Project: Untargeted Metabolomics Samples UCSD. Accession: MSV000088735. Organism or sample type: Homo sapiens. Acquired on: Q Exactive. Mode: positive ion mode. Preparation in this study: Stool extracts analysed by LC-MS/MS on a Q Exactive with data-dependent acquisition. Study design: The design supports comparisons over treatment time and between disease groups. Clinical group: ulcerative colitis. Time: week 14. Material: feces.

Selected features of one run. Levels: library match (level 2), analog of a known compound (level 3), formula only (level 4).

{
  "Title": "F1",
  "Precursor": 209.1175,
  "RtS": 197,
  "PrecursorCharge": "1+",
  "data": [[191.107, 1.000, "C12H15O2+"], [111.044, 0.995, "C6H7O2+"], [84.960, 0.945], [163.112, 0.768, "C11H15O+"], [149.096, 0.612, "C10H13O+"], [87.044, 0.574, "C4H7O2+"], [145.102, 0.570, "C11H13+"], [83.049, 0.530, "C5H7O+"], [95.086, 0.488, "C7H11+"], [81.070, 0.483, "C6H9+"], [67.055, 0.481, "C5H7+"], [165.055, 0.476, "C9H9O3+"], [93.070, 0.438, "C7H9+"], [107.086, 0.429, "C8H11+"], [135.117, 0.425, "C10H15+"], [168.077, 0.391], [173.096, 0.355, "C12H13O+"], [192.102, 0.317], [111.081, 0.306, "C7H11O+"], [153.128, 0.300, "C10H17O+"], [162.091, 0.293], [209.118, 0.286, "C12H17O3+ (precursor)"], [131.086, 0.286, "C10H11+"], [164.107, 0.278], [146.030, 0.270], [151.076, 0.260, "C9H11O2+"], [79.055, 0.260, "C6H7+"], [109.101, 0.252, "C8H13+"], [107.049, 0.246, "C7H7O+"], [97.065, 0.242, "C6H9O+"], [136.076, 0.238], [121.101, 0.233, "C9H13+"], [125.060, 0.227, "C7H9O2+"], [124.076, 0.225], [181.123, 0.216, "C11H17O2+"], [125.096, 0.212, "C8H13O+"]]
}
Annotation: The ion is C12H17O3+. Possibly formed in the source.

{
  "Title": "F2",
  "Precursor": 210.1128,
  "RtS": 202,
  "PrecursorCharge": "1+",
  "data": [[210.113, 1.000, "C11H16NO3+ (precursor)"], [150.092, 0.199, "C9H12NO+"], [136.076, 0.092, "C8H10NO+"], [126.092, 0.059, "C7H12NO+"], [194.118, 0.055], [83.086, 0.038, "C6H11+"], [195.090, 0.034, "C10H13NO3+•"], [87.044, 0.023, "C4H7O2+"], [146.030, 0.022], [81.070, 0.019, "C6H9+"], [193.123, 0.019], [95.086, 0.018, "C7H11+"], [55.055, 0.018, "C4H7+"], [192.103, 0.017, "C11H14NO2+"], [93.070, 0.016, "C7H9+"], [105.070, 0.016, "C8H9+"], [166.123, 0.016, "C10H16NO+"], [133.101, 0.016, "C10H13+"], [152.107, 0.015, "C9H14NO+"], [151.095, 0.015], [195.123, 0.014], [164.107, 0.013, "C10H14NO+"], [151.112, 0.012, "C10H15O+"], [147.117, 0.012], [107.086, 0.012, "C8H11+"], [79.054, 0.011, "C6H7+"], [151.100, 0.011], [168.077, 0.011], [109.101, 0.011, "C8H13+"], [124.076, 0.011, "C7H10NO+"], [122.097, 0.010, "C8H12N+"], [67.055, 0.010, "C5H7+"], [91.054, 0.010, "C7H7+"], [91.122, 0.010], [119.086, 0.008, "C9H11+"], [106.065, 0.008]]
}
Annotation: Ion C11H16NO3+, likely [M+H]+ of C11H15NO3; structure open.

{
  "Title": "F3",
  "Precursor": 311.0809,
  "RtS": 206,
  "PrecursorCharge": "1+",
  "data": [[311.081, 1.000, "C12H15N4O4S+ (precursor)"], [156.077, 0.703, "C6H10N3O2+"], [156.012, 0.617, "C6H6NO2S+"], [108.045, 0.319, "C6H6NO+"], [245.103, 0.164, "C12H13N4O2+"], [92.050, 0.129, "C6H6N+"], [295.108, 0.085], [218.023, 0.079, "C6H8N3O4S+"], [275.200, 0.071], [81.070, 0.055], [107.086, 0.052], [95.086, 0.051], [83.086, 0.050], [93.070, 0.050], [157.080, 0.045], [109.101, 0.040], [157.015, 0.040], [121.101, 0.039], [155.069, 0.036], [145.102, 0.035], [79.055, 0.032], [119.086, 0.032], [68.050, 0.030], [55.055, 0.029], [67.055, 0.029], [230.080, 0.028], [154.061, 0.027, "C6H8N3O2+"], [99.080, 0.027], [133.101, 0.026], [293.211, 0.024], [135.117, 0.024], [173.059, 0.023], [91.054, 0.023], [105.070, 0.022], [111.081, 0.022], [209.137, 0.021]]
}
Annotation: C12H14N4O4S, [M+H]+: Sulfadimethoxine or an isomer (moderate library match). c1cc(N)ccc1S(=O)(=O)Nc1cc(OC)nc(OC)n1 The isomer Sulfadoxine (COc1ncnc(NS(=O)(=O)c2ccc(N)cc2)c1OC) fits about as well. (Benzenoids / Benzene and substituted derivatives)

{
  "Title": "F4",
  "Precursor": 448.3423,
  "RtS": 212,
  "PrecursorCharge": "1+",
  "data": [[180.102, 1.000, "C10H14NO2+"], [430.331, 0.503, "C27H44NO3+"], [136.062, 0.232], [126.092, 0.192, "C7H12NO+"], [181.106, 0.140], [83.086, 0.132, "C6H11+"], [156.077, 0.132], [206.081, 0.131, "C11H12NO3+"], [81.070, 0.129, "C6H9+"], [431.335, 0.128], [110.071, 0.126], [128.071, 0.123, "C6H10NO2+"], [305.186, 0.116], [121.101, 0.114, "C9H13+"], [95.049, 0.114, "C6H7O+"], [263.139, 0.102], [168.102, 0.102, "C9H14NO2+"], [95.086, 0.101, "C7H11+"], [55.055, 0.093, "C4H7+"], [67.055, 0.092, "C5H7+"], [93.070, 0.091, "C7H9+"], [109.101, 0.087, "C8H13+"], [149.096, 0.085, "C10H13O+"], [333.181, 0.085], [107.086, 0.084, "C8H11+"], [162.091, 0.077, "C10H12NO+"], [134.027, 0.076], [145.102, 0.074, "C11H13+"], [133.101, 0.074, "C10H13+"], [147.117, 0.072, "C11H15+"], [111.080, 0.069, "C7H11O+"], [323.161, 0.069], [325.154, 0.069], [105.070, 0.069, "C8H9+"], [119.086, 0.068, "C9H11+"], [122.097, 0.067, "C8H12N+"]]
}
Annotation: The ion is C27H46NO4+.

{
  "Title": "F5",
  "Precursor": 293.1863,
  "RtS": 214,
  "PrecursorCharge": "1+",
  "data": [[168.102, 1.000, "C9H14NO2+"], [108.081, 0.299, "C7H10N+"], [150.092, 0.141, "C9H12NO+"], [169.106, 0.088], [293.186, 0.087, "C16H25N2O3+ (precursor)"], [126.092, 0.057, "C7H12NO+"], [275.176, 0.051, "C16H23N2O2+"], [83.086, 0.032], [55.055, 0.030], [81.070, 0.027], [275.200, 0.027], [109.084, 0.020], [95.086, 0.020], [107.086, 0.019], [109.101, 0.018], [151.112, 0.017], [151.095, 0.016], [123.081, 0.016], [131.086, 0.015], [133.102, 0.015], [233.165, 0.014], [145.101, 0.014], [105.070, 0.013], [67.055, 0.013], [121.101, 0.013], [147.117, 0.012], [119.086, 0.012], [93.070, 0.011], [71.086, 0.010], [72.081, 0.010], [135.117, 0.010]]
}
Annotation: The ion is C16H25N2O3+.

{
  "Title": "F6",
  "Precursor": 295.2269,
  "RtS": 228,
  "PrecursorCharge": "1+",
  "data": [[277.217, 1.000, "C18H29O2+"], [71.086, 0.710, "C5H11+"], [81.070, 0.691, "C6H9+"], [67.055, 0.634, "C5H7+"], [151.112, 0.626, "C10H15O+"], [97.101, 0.604, "C7H13+"], [125.096, 0.587, "C8H13O+"], [93.070, 0.568, "C7H9+"], [240.196, 0.535], [107.086, 0.531, "C8H11+"], [95.086, 0.522, "C7H11+"], [99.081, 0.505, "C6H11O+"], [135.117, 0.394, "C10H15+"], [83.086, 0.391, "C6H11+"], [121.101, 0.390, "C9H13+"], [109.101, 0.382, "C8H13+"], [189.112, 0.367], [55.055, 0.350, "C4H7+"], [79.054, 0.348, "C6H7+"], [69.070, 0.338, "C5H9+"], [133.102, 0.334, "C10H13+"], [161.133, 0.332, "C12H17+"], [119.086, 0.326, "C9H11+"], [105.070, 0.284, "C8H9+"], [163.112, 0.265, "C11H15O+"], [91.054, 0.228, "C7H7+"], [169.105, 0.215], [122.097, 0.213], [150.092, 0.210], [147.117, 0.209, "C11H15+"], [145.102, 0.201, "C11H13+"], [259.206, 0.191, "C18H27O+"], [149.133, 0.188, "C11H17+"], [259.170, 0.185], [171.117, 0.181], [232.928, 0.178]]
}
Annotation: The ion is C18H31O3+.

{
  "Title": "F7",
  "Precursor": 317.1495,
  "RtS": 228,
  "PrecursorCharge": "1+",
  "data": [[229.134, 1.000, "C14H17N2O+"], [289.155, 0.604, "C16H21N2O3+"], [271.144, 0.476, "C16H19N2O2+"], [257.129, 0.455, "C15H17N2O2+"], [299.139, 0.374, "C17H19N2O3+"], [194.118, 0.259, "C11H16NO2+"], [230.137, 0.145], [317.150, 0.142, "C17H21N2O4+ (precursor)"], [255.149, 0.120, "C16H19N2O+"], [290.158, 0.100], [258.132, 0.087], [300.142, 0.081], [152.071, 0.078, "C8H10NO2+"], [272.148, 0.076], [263.165, 0.073], [256.137, 0.057], [247.170, 0.053], [192.102, 0.048, "C11H14NO2+"], [134.060, 0.047, "C8H8NO+"], [265.181, 0.046], [134.097, 0.043, "C9H12N+"], [95.086, 0.039], [172.134, 0.038], [243.150, 0.036], [235.170, 0.034], [109.102, 0.033], [93.070, 0.032], [176.108, 0.032], [261.160, 0.031], [119.086, 0.030], [107.086, 0.030], [121.102, 0.030], [97.065, 0.030], [81.070, 0.029], [79.055, 0.025], [188.108, 0.024]]
}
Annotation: Ion C17H21N2O4+, likely [M+H]+ of C17H20N2O4; structure open. Class: Tetrapyrroles and derivatives.
Possible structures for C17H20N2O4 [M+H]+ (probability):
- CCC1=C(C)C(=O)NC1=Cc1[nH]c(C=O)c(CCC(=O)O)c1C (in silico), p=0.11
- CCC1=C(C)C(=Cc2[nH]c(C=O)c(CCC(=O)O)c2C)NC1=O (in silico), p=0.05
- none of these, p=0.84

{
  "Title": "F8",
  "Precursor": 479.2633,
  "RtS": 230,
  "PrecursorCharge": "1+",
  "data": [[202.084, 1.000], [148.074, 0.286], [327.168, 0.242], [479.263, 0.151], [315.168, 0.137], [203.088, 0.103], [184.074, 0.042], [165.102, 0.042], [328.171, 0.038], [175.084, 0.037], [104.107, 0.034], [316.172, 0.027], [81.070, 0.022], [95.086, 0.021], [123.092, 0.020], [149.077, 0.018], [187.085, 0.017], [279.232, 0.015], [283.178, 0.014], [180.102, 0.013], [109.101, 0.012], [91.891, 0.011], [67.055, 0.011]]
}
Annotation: No annotation.

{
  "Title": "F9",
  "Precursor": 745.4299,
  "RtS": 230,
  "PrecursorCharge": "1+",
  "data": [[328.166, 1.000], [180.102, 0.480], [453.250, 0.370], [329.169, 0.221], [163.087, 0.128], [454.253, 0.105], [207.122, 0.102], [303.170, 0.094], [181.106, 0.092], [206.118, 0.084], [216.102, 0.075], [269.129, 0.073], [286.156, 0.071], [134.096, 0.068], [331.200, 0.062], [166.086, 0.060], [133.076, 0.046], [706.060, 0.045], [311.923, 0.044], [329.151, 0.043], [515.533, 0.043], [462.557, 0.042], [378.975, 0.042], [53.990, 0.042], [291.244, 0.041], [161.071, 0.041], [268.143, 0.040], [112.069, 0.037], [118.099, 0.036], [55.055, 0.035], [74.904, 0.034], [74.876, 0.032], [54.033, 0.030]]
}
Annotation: No annotation.

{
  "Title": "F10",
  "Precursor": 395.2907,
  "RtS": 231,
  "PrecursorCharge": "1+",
  "data": [[70.065, 1.000, "C4H8N+"], [87.092, 0.476, "C4H11N2+"], [377.280, 0.455, "C22H37N2O3+"], [359.270, 0.332, "C22H35N2O2+"], [330.243, 0.196, "C21H32NO2+"], [395.291, 0.162, "C22H39N2O4+ (precursor)"], [88.076, 0.150, "C4H10NO+"], [378.284, 0.106], [245.190, 0.095, "C17H25O+"], [81.070, 0.093, "C6H9+"], [67.055, 0.089, "C5H7+"], [147.081, 0.080, "C10H11O+"], [360.273, 0.077], [175.076, 0.063, "C11H11O2+"], [360.253, 0.063, "C22H34NO3+"], [163.075, 0.061, "C10H11O2+"], [273.185, 0.057], [151.076, 0.056, "C9H11O2+"], [109.101, 0.052, "C8H13+"], [71.069, 0.047], [227.180, 0.042], [331.246, 0.042], [58.066, 0.038], [255.174, 0.037], [180.102, 0.035], [95.086, 0.035], [175.112, 0.034], [123.117, 0.033], [69.070, 0.031], [161.096, 0.029], [171.117, 0.029], [247.206, 0.026], [135.081, 0.024], [185.096, 0.023], [165.091, 0.023], [145.102, 0.023]]
}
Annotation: Ion C22H39N2O4+, likely [M+H]+ of C22H38N2O4; structure open.

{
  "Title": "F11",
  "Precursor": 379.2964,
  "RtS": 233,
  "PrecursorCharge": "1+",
  "data": [[379.296, 1.000, "C22H39N2O3+ (precursor)"], [95.086, 0.628, "C7H11+"], [70.065, 0.597, "C4H8N+"], [72.081, 0.577, "C4H10N+"], [81.070, 0.554, "C6H9+"], [361.285, 0.325, "C22H37N2O2+"], [109.101, 0.323, "C8H13+"], [69.070, 0.317, "C5H9+"], [105.070, 0.304, "C8H9+"], [55.055, 0.300, "C4H7+"], [159.117, 0.294, "C12H15+"], [67.055, 0.291, "C5H7+"], [97.065, 0.282, "C6H9O+"], [93.070, 0.273, "C7H9+"], [119.086, 0.255, "C9H11+"], [79.054, 0.252, "C6H7+"], [125.096, 0.233, "C8H13O+"], [121.101, 0.226, "C9H13+"], [133.101, 0.221, "C10H13+"], [344.259, 0.220, "C22H34NO2+"], [131.086, 0.220, "C10H11+"], [107.086, 0.206, "C8H11+"], [87.092, 0.188, "C4H11N2+"], [149.096, 0.177, "C10H13O+"], [363.216, 0.177], [161.133, 0.175, "C12H17+"], [145.102, 0.174, "C11H13+"], [91.891, 0.169], [83.086, 0.166, "C6H11+"], [149.133, 0.165, "C11H17+"], [135.081, 0.163, "C9H11O+"], [157.101, 0.156, "C12H13+"], [362.289, 0.156], [255.175, 0.155], [217.158, 0.154], [363.301, 0.152]]
}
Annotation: Ion formula probably C22H39N2O3+.

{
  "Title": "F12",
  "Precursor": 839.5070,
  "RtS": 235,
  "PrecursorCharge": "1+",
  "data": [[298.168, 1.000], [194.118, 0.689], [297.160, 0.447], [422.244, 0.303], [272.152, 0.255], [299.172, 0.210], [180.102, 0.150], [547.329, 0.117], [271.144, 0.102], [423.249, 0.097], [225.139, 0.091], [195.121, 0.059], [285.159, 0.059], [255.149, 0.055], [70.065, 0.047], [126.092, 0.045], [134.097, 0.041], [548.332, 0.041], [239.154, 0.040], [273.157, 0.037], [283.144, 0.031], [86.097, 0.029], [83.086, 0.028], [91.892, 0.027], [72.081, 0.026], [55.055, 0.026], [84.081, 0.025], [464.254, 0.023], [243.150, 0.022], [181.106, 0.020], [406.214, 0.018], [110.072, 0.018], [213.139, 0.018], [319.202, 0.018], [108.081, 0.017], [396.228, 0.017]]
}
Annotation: Not annotated.

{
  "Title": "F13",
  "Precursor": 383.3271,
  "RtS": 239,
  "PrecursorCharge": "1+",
  "data": [[365.316, 1.000, "C22H41N2O2+"], [72.081, 0.788, "C4H10N+"], [348.289, 0.527, "C22H38NO2+"], [81.070, 0.290, "C6H9+"], [366.320, 0.277], [95.086, 0.275, "C7H11+"], [70.065, 0.221, "C4H8N+"], [93.070, 0.174, "C7H9+"], [67.055, 0.172, "C5H7+"], [133.102, 0.171, "C10H13+"], [107.086, 0.168, "C8H11+"], [161.132, 0.149, "C12H17+"], [349.294, 0.145], [109.101, 0.144, "C8H13+"], [105.070, 0.144, "C8H9+"], [69.070, 0.143, "C5H9+"], [79.054, 0.133, "C6H7+"], [119.086, 0.133, "C9H11+"], [349.201, 0.119], [135.117, 0.117, "C10H15+"], [99.080, 0.116, "C6H11O+"], [91.054, 0.115, "C7H7+"], [121.101, 0.113, "C9H13+"], [147.117, 0.113, "C11H15+"], [159.117, 0.107, "C12H15+"], [331.191, 0.104], [145.102, 0.104, "C11H13+"], [131.086, 0.097, "C10H11+"], [71.050, 0.089, "C4H7O+"], [97.065, 0.086, "C6H9O+"], [221.154, 0.086], [329.212, 0.085], [73.065, 0.085, "C4H9O+"], [149.097, 0.084, "C10H13O+"], [117.070, 0.082, "C9H9+"], [185.133, 0.081, "C14H17+"]]
}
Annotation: Ion C22H43N2O3+, likely [M+H]+ of C22H42N2O3; structure open.

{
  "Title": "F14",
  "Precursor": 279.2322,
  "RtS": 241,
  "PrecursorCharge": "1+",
  "data": [[81.070, 1.000, "C6H9+"], [95.086, 0.834, "C7H11+"], [67.055, 0.740, "C5H7+"], [279.232, 0.543, "C18H31O2+ (precursor)"], [130.065, 0.378], [109.101, 0.377, "C8H13+"], [233.074, 0.339], [106.999, 0.236], [162.037, 0.222], [121.102, 0.201, "C9H13+"], [123.117, 0.184, "C9H15+"], [137.133, 0.154, "C10H17+"], [93.070, 0.145, "C7H9+"], [173.133, 0.133], [79.054, 0.123, "C6H7+"], [107.086, 0.122, "C8H11+"], [149.023, 0.119], [135.117, 0.117, "C10H15+"], [69.070, 0.115, "C5H9+"], [159.117, 0.112], [133.102, 0.105, "C10H13+"], [243.211, 0.101, "C18H27+"], [136.113, 0.096], [119.086, 0.096, "C9H11+"], [205.080, 0.096], [83.086, 0.092, "C6H11+"], [131.086, 0.084, "C10H11+"], [145.101, 0.084, "C11H13+"], [124.025, 0.075], [177.128, 0.069, "C12H17O+"], [209.154, 0.067, "C13H21O2+"], [105.070, 0.065, "C8H9+"], [97.065, 0.064, "C6H9O+"], [135.081, 0.063, "C9H11O+"], [123.081, 0.061, "C8H11O+"], [147.117, 0.057, "C11H15+"]]
}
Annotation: The ion is C18H31O2+. Class: Fatty Acyls.

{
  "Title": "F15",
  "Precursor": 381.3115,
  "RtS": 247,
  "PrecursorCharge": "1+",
  "data": [[363.301, 1.000, "C22H39N2O2+"], [72.081, 0.594, "C4H10N+"], [346.274, 0.426, "C22H36NO2+"], [292.227, 0.273, "C18H30NO2+"], [381.311, 0.246, "C22H41N2O3+ (precursor)"], [364.304, 0.240], [69.070, 0.150, "C5H9+"], [275.200, 0.146], [151.076, 0.142, "C9H11O2+"], [163.075, 0.140, "C10H11O2+"], [347.277, 0.108], [70.065, 0.083, "C4H8N+"], [247.206, 0.067, "C17H27O+"], [257.190, 0.064], [83.086, 0.060, "C6H11+"], [293.231, 0.053], [175.112, 0.050, "C12H15O+"], [229.195, 0.047], [149.096, 0.043, "C10H13O+"], [345.290, 0.043, "C22H37N2O+"], [81.070, 0.043, "C6H9+"], [135.081, 0.042, "C9H11O+"], [133.101, 0.039], [119.086, 0.039], [121.101, 0.037], [131.086, 0.036], [145.101, 0.035], [105.070, 0.035], [165.091, 0.033], [55.055, 0.033], [57.070, 0.033], [95.086, 0.033], [187.112, 0.031], [276.204, 0.030], [107.086, 0.030], [147.081, 0.029]]
}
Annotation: The ion is C22H41N2O3+.

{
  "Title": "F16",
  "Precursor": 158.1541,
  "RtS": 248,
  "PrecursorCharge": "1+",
  "data": [[158.154, 1.000, "C9H20NO+ (precursor)"], [102.091, 0.354, "C5H12NO+"], [57.070, 0.075, "C4H9+"], [106.992, 0.019], [103.095, 0.018], [125.003, 0.016], [113.964, 0.012], [116.107, 0.011], [86.097, 0.008], [97.008, 0.007], [112.112, 0.007], [131.974, 0.006], [128.951, 0.006]]
}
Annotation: Ion C9H20NO+, likely [M+H]+ of C9H19NO; structure open.

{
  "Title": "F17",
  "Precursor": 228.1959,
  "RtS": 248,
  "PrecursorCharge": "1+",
  "data": [[95.086, 1.000, "C7H11+"], [109.101, 0.723, "C8H13+"], [175.148, 0.666, "C13H19+"], [81.070, 0.460, "C6H9+"], [83.086, 0.399, "C6H11+"], [193.159, 0.279, "C13H21O+"], [67.055, 0.268, "C5H7+"], [97.101, 0.248, "C7H13+"], [133.101, 0.237, "C10H13+"], [69.070, 0.209, "C5H9+"], [55.055, 0.208, "C4H7+"], [119.086, 0.204, "C9H11+"], [147.117, 0.141, "C11H15+"], [93.070, 0.132, "C7H9+"], [97.065, 0.116, "C6H9O+"], [228.196, 0.112, "C13H26NO2+ (precursor)"], [111.081, 0.104, "C7H11O+"], [151.148, 0.101, "C11H19+"], [211.170, 0.100, "C13H23O2+"], [137.096, 0.091], [123.117, 0.086, "C9H15+"], [176.152, 0.085], [107.086, 0.083, "C8H11+"], [105.070, 0.080, "C8H9+"], [121.102, 0.072, "C9H13+"], [85.065, 0.069, "C5H9O+"], [212.066, 0.069], [110.105, 0.068], [149.133, 0.065, "C11H17+"], [151.112, 0.065, "C10H15O+"], [123.080, 0.063, "C8H11O+"], [96.089, 0.062], [135.117, 0.058, "C10H15+"], [91.054, 0.056, "C7H7+"], [71.050, 0.053, "C4H7O+"], [194.163, 0.049]]
}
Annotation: The ion is C13H26NO2+. Class: Fatty Acyls.

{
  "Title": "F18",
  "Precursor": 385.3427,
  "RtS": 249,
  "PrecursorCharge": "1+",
  "data": [[367.332, 1.000, "C22H43N2O2+"], [180.102, 0.680, "C10H14NO2+"], [350.306, 0.567, "C22H40NO2+"], [72.081, 0.446, "C4H10N+"], [368.336, 0.238], [385.343, 0.201, "C22H45N2O3+ (precursor)"], [351.309, 0.170], [95.086, 0.096, "C7H11+"], [81.070, 0.093, "C6H9+"], [181.106, 0.080], [121.101, 0.080, "C9H13+"], [196.134, 0.080, "C11H18NO2+"], [109.101, 0.062, "C8H13+"], [93.070, 0.053, "C7H9+"], [135.117, 0.048, "C10H15+"], [67.055, 0.047, "C5H7+"], [69.070, 0.044, "C5H9+"], [315.196, 0.044], [133.102, 0.040, "C10H13+"], [83.086, 0.039], [70.065, 0.038], [55.055, 0.037], [126.092, 0.037], [260.128, 0.035], [123.117, 0.035], [107.086, 0.034], [333.206, 0.034], [71.050, 0.033], [332.296, 0.033], [91.892, 0.030], [197.137, 0.030], [119.086, 0.029], [73.065, 0.028], [97.065, 0.027], [145.102, 0.027], [98.060, 0.027]]
}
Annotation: Ion C22H45N2O3+, likely [M+H]+ of C22H44N2O3; structure open.
